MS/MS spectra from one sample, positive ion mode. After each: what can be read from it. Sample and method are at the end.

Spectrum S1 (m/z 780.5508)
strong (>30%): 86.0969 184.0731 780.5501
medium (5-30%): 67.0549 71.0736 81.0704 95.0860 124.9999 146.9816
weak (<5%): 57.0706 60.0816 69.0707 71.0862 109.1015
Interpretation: Ion formula C42H80NNaO8P+; adduct and structure open. Class: Glycerophospholipids. Another ion of the same compound would help confirm this. (p = 0.98). Retention time: 511 s.
Peaks: 57.0706 = C4H9+; 60.0816 = C3H10N+; 67.0549 = C5H7+; 69.0707 = C5H9+; 71.0862 = C5H11+; 81.0704 = C6H9+; 86.0969 = C5H12N+; 95.0860 = C7H11+; 109.1015 = C8H13+; 146.9816 = C2H5NaO4P+; 780.5501 = C42H80NNaO8P+ (precursor)

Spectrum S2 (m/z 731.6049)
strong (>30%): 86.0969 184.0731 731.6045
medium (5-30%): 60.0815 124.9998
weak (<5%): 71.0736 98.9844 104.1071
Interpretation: SM 36:1;O2, C41H83N2O6P, [M+H]+; sphingomyelin by its class-specific fragments. Retention time: 521 s.
Peaks: 60.0815 = C3H10N+; 86.0969 = C5H12N+; 124.9998 = C2H6O4P+; 184.0731 = C5H15NO4P+; 731.6045 = C41H84N2O6P+ (precursor)

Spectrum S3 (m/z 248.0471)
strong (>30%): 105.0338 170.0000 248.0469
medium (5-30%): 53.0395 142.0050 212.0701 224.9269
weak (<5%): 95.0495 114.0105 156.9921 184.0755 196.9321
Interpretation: Likely formula C13H10ClNO2 ([M+H]+, ion C13H11ClNO2+). (p = 0.98). Retention time: 522 s.
Peaks: 53.0395 = C4H5+ (C9H6ClNO2 lost); 105.0338 = C7H5O+ (C6H6ClNO lost); 142.0050 = C6H5ClNO+ (C7H6O lost); 170.0000 = C7H5ClNO2+ (C6H6 lost); 184.0755 = C12H10NO+ (CHClO lost); 248.0469 = C13H11ClNO2+ (precursor)

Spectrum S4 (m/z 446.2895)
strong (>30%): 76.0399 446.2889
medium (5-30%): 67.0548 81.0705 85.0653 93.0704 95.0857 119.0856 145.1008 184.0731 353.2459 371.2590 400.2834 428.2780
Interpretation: Ion formula C26H40NO5+; adduct and structure open. (p = 0.99). Retention time: 526 s.
Peaks: 67.0548 = C5H7+; 76.0399 = C2H6NO2+; 81.0705 = C6H9+; 85.0653 = C5H9O+; 93.0704 = C7H9+; 95.0857 = C7H11+; 119.0856 = C9H11+; 145.1008 = C11H13+; 184.0731 = C9H12O4+•; 371.2590 = C24H35O3+ (C2H5NO2 lost); 446.2889 = C26H40NO5+ (precursor)

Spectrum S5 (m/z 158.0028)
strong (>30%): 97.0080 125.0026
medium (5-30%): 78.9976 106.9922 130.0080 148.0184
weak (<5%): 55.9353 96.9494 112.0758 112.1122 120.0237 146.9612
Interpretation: No annotation. Retention time: 528 s.

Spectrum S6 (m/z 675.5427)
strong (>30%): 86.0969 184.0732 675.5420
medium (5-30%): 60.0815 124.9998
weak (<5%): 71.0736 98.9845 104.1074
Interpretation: Level 3: SM 32:1;O2 | C37H75N2O6P | [M+H]+. Sum composition; the individual chains are not resolved. Retention time: 530 s.
Peaks: 60.0815 = C3H10N+; 86.0969 = C5H12N+; 124.9998 = C2H6O4P+; 184.0732 = C5H15NO4P+; 675.5420 = C37H76N2O6P+ (precursor)

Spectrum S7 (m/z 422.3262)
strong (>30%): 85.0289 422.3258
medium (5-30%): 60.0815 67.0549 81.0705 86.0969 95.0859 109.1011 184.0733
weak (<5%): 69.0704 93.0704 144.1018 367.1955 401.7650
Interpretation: Ion formula C25H44NO4+; adduct and structure open. Class: Fatty Acyls. (p = 1.00). Retention time: 532 s.
Peaks: 60.0815 = C3H10N+; 67.0549 = C5H7+; 81.0705 = C6H9+; 85.0289 = C4H5O2+; 86.0969 = C5H12N+; 93.0704 = C7H9+; 95.0859 = C7H11+; 109.1011 = C8H13+; 144.1018 = C7H14NO2+; 422.3258 = C25H44NO4+ (precursor)

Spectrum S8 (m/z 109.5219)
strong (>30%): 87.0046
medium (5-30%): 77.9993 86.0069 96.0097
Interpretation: No confident match or formula. Retention time: 534 s.

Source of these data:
Organism or sample type: Homo sapiens
Acquired on: Q Exactive Plus
Study design: Demo dataset from two patients with COVID-19, prepared for a feature-based molecular networking workshop.
Sample metadata: clinical group: COVID-19
Project: R COV01 Demo Datasets Workshop GNPS FBMN Patients 17 and 18
Tags: COVID
